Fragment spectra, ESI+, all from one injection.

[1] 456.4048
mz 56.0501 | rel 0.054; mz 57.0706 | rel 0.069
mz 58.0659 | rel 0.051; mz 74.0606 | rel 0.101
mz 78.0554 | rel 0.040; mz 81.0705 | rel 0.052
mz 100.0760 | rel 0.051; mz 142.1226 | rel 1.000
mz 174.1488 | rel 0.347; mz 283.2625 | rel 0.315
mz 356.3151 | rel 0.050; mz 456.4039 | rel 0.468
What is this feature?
Fragments: 283.2625 C18H35O2+, 174.1488 C9H20NO2+, 142.1226 C8H16NO+. Best ion formula, uncertain: C27H54NO4+. (p = 0.62). RT = 577 s

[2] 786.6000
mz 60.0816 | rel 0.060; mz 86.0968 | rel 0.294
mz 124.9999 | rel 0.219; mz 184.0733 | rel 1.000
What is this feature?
Fragments: 184.0733 C5H15NO4P+, 124.9999 C2H6O4P+, 86.0968 C5H12N+, 60.0816 C3H10N+. Fragments are those of a phosphatidylcholine. Mass fits PC 36:2, C44H84NO8P, as [M+H]+. RT = 524 s

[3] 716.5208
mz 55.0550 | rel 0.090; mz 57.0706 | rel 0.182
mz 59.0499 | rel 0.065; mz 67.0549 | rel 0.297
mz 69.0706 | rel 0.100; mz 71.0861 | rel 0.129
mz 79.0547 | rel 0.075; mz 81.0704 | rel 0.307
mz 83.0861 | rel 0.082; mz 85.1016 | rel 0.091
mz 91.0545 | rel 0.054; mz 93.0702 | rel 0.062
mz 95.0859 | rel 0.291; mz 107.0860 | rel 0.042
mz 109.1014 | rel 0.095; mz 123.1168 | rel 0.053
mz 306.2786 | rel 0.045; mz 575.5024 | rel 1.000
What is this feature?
Fragment formulas: 575.5024 C37H67O4+, 81.0704 C6H9+. Lipid: PE 34:2 (C39H74NO8P, [M+H]+). RT = 565 s

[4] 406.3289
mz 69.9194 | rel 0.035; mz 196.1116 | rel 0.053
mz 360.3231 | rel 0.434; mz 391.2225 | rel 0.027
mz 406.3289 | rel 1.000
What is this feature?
C23H45NNaO3+; most likely C23H45NO3 as [M+Na]+. No structure assigned. This ion alone may not settle the call. (p = 0.93). RT = 527 s

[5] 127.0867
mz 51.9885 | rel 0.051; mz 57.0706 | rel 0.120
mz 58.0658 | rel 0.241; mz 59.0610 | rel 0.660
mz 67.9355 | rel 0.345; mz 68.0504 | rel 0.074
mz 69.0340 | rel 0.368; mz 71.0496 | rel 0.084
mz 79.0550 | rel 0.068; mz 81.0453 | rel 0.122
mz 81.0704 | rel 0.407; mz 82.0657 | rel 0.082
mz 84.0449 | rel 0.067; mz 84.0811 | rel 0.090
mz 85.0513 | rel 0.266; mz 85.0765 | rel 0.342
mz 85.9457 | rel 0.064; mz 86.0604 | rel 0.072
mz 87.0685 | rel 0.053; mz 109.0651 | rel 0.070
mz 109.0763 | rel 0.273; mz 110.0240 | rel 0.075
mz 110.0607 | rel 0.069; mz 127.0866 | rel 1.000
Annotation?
Peaks explained: 109.0763 C6H9N2+, 85.0765 C4H9N2+, 81.0453 C4H5N2+, 69.0340 C4H5O+, 59.0610 C2H7N2+, 58.0658 C3H8N+. C6H11N2O+; most likely C6H10N2O as [M+H]+. No structure assigned. (p = 0.81). RT = 551 s

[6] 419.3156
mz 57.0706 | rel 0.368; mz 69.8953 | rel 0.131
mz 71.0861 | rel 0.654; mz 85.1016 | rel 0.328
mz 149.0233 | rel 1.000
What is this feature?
Main product ions: 149.0233 C8H5O3+, 85.1016 C6H13+, 71.0861 C5H11+, 57.0706 C4H9+. Level 4: C26H42O4 | [M+H]+. RT = 581 s

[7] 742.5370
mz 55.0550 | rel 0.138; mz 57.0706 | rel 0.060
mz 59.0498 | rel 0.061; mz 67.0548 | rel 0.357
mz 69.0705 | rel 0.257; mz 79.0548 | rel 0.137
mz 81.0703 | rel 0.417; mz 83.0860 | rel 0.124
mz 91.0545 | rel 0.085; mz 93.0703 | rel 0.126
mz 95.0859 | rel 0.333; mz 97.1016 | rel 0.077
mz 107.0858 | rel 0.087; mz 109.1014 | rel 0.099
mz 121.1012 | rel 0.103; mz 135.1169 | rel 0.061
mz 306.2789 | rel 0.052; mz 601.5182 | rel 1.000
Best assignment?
Fragment formulas: 601.5182 C39H69O4+, 95.0859 C7H11+, 81.0703 C6H9+, 69.0705 C5H9+, 67.0548 C5H7+, 55.0550 C4H7+. PE 36:3, C41H76NO8P, [M+H]+; phosphatidylethanolamine by its class-specific fragments. Sum composition; the individual chains are not resolved. RT = 574 s

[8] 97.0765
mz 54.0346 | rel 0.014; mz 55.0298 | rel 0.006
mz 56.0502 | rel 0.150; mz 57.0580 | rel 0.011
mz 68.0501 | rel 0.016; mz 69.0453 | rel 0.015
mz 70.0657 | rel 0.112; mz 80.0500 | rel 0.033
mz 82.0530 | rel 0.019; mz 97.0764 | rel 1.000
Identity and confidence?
Assigned ions: 80.0500 C5H6N+, 70.0657 C4H8N+, 69.0453 C3H5N2+, 68.0501 C4H6N+, 56.0502 C3H6N+, 54.0346 C3H4N+. The ion is C5H9N2+. (p = 1.00). RT = 580 s

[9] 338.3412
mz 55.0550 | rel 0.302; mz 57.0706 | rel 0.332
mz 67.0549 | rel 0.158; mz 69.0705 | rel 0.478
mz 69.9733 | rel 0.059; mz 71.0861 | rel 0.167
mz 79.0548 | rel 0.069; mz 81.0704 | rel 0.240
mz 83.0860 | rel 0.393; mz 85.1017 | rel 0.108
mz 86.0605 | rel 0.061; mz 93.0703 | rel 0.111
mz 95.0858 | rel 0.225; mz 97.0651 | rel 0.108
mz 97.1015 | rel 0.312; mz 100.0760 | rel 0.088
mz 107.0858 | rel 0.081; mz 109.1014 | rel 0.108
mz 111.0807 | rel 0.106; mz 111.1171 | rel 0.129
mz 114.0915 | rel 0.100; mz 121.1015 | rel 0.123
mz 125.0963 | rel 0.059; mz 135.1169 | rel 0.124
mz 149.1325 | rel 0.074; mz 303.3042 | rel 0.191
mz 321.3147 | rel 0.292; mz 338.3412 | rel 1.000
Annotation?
Main product ions: 83.0860 C6H11+, 69.0705 C5H9+, 57.0706 C4H9+. The ion is C22H44NO+. (p = 1.00). RT = 528 s

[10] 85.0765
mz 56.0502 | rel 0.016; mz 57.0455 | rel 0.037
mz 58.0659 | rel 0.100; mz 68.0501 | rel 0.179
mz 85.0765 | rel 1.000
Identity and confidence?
Assigned ions: 68.0501 C4H6N+, 58.0659 C3H8N+, 57.0455 C2H5N2+, 56.0502 C3H6N+. The ion is C4H9N2+. (p = 1.00). RT = 558 s.
Ranked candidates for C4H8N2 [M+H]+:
4-aminobutanenitrile, N#CCCCN 0.23
3,4-dihydro-2H-pyrrol-5-amine, NC1=NCCC1 0.04
none of these 0.73

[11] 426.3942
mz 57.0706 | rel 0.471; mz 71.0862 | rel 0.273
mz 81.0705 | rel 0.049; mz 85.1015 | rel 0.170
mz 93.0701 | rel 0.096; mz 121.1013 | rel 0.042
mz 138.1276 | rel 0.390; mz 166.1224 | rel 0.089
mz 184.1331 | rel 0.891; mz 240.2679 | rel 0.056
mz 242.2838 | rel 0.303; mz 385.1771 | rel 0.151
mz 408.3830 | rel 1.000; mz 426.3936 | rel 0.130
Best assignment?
Peaks explained: 408.3830 C26H50NO2+, 184.1331 C10H18NO2+. C26H52NO3+; most likely C26H51NO3 as [M+H]+. No structure assigned. Likely class: Fatty Acyls. (p = 0.88). RT = 531 s.
Ranked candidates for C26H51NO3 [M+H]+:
CCCCCCCCCCCCCCCCNC(=O)CCCCCCCCC(=O)O (in silico) 0.20
none of these 0.80

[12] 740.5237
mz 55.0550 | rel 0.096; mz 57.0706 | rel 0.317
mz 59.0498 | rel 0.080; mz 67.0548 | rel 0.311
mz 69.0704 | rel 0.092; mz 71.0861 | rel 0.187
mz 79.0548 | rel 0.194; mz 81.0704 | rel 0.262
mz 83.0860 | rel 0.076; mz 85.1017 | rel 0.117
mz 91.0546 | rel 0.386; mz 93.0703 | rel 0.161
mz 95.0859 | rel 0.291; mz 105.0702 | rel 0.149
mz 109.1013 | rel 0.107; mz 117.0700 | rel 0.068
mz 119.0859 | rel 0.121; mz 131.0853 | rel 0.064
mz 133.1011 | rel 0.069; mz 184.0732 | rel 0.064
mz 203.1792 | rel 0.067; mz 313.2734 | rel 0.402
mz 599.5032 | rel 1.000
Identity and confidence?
Peaks explained: 599.5032 C39H67O4+, 313.2734 C19H37O3+, 95.0859 C7H11+, 91.0546 C7H7+, 67.0548 C5H7+, 57.0706 C4H9+. The ion is C41H75NO8P+. (p = 1.00). RT = 552 s

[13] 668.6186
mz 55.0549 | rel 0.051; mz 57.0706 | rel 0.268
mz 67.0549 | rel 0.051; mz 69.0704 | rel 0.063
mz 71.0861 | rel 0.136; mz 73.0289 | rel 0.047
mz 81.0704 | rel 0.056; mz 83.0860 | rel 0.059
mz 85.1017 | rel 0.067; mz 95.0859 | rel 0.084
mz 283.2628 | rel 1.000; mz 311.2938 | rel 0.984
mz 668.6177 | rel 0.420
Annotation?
Main product ions: 311.2938 C20H39O2+, 283.2628 C18H35O2+, 95.0859 C7H11+, 85.1017 C6H13+, 71.0861 C5H11+, 57.0706 C4H9+. Best ion formula, uncertain: C41H82NO5+. RT = 581 s

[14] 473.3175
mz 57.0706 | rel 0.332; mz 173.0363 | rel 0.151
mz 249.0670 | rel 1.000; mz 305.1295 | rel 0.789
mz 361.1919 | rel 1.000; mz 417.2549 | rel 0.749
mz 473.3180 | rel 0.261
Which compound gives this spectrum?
Fragment formulas: 361.1919 C21H30O3P+, 305.1295 C17H22O3P+, 249.0670 C13H14O3P+. C29H46O3P+; most likely C29H45O3P as [M+H]+. No structure assigned. Likely class: Benzene and substituted derivatives. (p = 0.90). RT = 564 s.
Ranked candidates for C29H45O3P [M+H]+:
CC(C)(C)c1ccc(OP(C)(=O)Oc2ccc(C(C)(C)C)cc2C(C)(C)C)c(C(C)(C)C)c1 0.25
bis(2,4-ditert-butylphenyl) methyl phosphite, COP(Oc1ccc(C(C)(C)C)cc1C(C)(C)C)Oc1ccc(C(C)(C)C)cc1C(C)(C)C 0.14
Cc1cc(C(C)(C)C)c(OP(O)Oc2ccc(C(C)(C)C)cc2C(C)(C)C)c(C(C)(C)C)c1 0.11
none of these 0.50

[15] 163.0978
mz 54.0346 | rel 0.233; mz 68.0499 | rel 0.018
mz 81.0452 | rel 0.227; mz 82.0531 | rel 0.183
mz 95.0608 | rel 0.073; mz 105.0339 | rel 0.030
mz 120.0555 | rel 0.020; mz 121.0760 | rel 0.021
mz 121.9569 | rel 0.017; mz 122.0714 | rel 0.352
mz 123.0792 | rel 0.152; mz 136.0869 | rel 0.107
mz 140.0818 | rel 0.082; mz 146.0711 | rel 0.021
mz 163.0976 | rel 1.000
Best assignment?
Peaks explained: 136.0869 C7H10N3+, 122.0714 C6H8N3+, 81.0452 C4H5N2+, 54.0346 C3H4N+. The ion is C8H11N4+. (p = 1.00). RT = 572 s

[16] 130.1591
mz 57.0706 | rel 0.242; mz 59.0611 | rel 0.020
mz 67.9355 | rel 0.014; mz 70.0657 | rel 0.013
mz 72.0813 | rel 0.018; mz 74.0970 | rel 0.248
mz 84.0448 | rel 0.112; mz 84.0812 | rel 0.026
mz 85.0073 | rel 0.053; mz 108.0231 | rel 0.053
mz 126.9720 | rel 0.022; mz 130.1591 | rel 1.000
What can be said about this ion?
Fragments: 74.0970 C4H12N+, 57.0706 C4H9+. The ion is C8H20N+. Likely class: Organonitrogen compounds. (p = 0.96). RT = 555 s

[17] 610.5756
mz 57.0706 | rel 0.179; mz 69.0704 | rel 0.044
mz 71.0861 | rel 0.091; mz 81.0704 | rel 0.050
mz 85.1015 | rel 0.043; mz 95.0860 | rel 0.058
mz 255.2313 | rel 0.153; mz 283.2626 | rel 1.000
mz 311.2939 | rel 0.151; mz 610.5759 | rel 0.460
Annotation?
Peaks explained: 311.2939 C20H39O2+, 283.2626 C18H35O2+, 255.2313 C16H31O2+, 95.0860 C7H11+, 71.0861 C5H11+, 57.0706 C4H9+. The ion is C38H76NO4+. (p = 1.00). RT = 563 s

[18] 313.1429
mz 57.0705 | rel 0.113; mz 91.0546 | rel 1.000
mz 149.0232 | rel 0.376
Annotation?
Peaks explained: 149.0232 C8H5O3+, 91.0546 C7H7+, 57.0705 C4H9+. The ion is C19H21O4+. (p = 1.00). RT = 537 s

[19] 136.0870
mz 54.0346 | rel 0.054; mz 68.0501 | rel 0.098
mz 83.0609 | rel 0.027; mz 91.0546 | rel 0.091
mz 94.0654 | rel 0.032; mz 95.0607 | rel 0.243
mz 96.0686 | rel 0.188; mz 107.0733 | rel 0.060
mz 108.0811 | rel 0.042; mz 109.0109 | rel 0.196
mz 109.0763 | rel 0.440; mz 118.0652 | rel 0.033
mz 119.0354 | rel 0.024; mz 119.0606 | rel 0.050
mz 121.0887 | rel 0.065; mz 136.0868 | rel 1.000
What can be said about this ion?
Fragment formulas: 109.0763 C6H9N2+, 95.0607 C5H7N2+, 68.0501 C4H6N+, 54.0346 C3H4N+. The ion is C7H10N3+. (p = 1.00). RT = 577 s

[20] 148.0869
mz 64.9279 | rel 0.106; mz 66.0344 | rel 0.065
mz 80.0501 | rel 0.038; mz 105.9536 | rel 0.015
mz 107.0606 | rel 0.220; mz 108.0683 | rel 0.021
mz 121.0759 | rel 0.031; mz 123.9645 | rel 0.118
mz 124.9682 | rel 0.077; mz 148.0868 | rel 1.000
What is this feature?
Assigned ions: 107.0606 C6H7N2+, 66.0344 C4H4N+. The ion is C8H10N3+. (p = 1.00). RT = 584 s

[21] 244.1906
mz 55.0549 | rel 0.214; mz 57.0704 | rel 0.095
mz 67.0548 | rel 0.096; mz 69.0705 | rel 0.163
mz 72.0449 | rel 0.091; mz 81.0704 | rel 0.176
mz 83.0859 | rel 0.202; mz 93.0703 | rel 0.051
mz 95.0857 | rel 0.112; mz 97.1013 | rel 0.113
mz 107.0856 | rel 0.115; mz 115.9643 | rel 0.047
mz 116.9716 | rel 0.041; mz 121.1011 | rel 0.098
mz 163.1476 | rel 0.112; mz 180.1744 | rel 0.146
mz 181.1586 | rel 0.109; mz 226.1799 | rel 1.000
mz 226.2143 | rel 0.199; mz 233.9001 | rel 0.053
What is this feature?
C13H26NO3+; most likely C13H25NO3 as [M+H]+. No structure assigned. (p = 0.84). RT = 523 s.
Ranked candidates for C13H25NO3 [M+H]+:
CN(C)C(=O)CCCCCCCCCC(=O)O (in silico) 0.09
N-Undecanoylglycine, CCCCCCCCCCC(=O)NCC(=O)O 0.04
12-formamidododecanoic acid, O=CNCCCCCCCCCCCC(=O)O 0.04
12-(methylamino)-12-oxododecanoic acid, CNC(=O)CCCCCCCCCCC(=O)O 0.03
none of these 0.80

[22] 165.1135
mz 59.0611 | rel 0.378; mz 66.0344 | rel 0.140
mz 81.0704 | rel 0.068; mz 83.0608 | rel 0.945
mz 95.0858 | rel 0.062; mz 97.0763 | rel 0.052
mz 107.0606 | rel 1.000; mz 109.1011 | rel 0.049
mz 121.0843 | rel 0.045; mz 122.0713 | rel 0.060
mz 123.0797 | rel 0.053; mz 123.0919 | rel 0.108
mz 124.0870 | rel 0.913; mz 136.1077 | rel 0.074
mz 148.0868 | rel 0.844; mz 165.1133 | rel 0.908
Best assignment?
Peaks explained: 107.0606 C6H7N2+, 83.0608 C4H7N2+. The ion is C8H13N4+. (p = 1.00). RT = 553 s

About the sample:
Instrument: Q Exactive
Run type: blank
Method: polar C18, positive mode, Q Exactive
Study: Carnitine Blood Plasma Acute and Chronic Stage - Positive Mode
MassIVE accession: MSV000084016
